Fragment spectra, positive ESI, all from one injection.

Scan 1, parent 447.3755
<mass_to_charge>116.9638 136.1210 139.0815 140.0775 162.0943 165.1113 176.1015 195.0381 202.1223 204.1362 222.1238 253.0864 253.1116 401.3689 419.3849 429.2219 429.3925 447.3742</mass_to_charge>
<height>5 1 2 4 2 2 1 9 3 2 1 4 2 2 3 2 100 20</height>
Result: No annotation. RT = 5.1 min

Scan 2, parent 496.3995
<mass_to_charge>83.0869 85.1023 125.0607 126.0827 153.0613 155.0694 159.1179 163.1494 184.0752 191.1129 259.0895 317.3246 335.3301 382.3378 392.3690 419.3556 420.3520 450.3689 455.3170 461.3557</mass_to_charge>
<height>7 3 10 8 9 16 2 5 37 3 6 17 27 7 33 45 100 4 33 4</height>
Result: No confident match or formula. RT = 5.0 min

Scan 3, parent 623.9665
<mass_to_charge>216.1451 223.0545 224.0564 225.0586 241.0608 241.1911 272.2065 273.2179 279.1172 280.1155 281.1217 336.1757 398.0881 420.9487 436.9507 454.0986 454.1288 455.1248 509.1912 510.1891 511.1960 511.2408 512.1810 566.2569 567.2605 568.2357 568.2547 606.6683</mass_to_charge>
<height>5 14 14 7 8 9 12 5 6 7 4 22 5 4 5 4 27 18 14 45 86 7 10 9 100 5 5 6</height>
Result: Not annotated. RT = 4.8 min

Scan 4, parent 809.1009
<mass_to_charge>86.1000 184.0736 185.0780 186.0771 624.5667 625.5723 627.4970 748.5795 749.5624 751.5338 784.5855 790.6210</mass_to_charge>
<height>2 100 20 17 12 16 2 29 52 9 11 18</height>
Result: No annotation. RT = 7.3 min

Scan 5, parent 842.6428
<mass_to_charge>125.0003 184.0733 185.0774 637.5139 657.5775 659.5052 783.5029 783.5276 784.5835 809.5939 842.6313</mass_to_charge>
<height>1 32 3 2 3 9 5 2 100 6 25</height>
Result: No annotation. RT = 6.4 min

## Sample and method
Source given for the study: Homo sapiens/Rattus norvegicus
Study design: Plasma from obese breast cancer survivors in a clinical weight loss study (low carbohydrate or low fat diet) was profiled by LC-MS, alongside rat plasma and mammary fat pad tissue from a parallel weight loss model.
This injection: method: QTOF positive mode
Study: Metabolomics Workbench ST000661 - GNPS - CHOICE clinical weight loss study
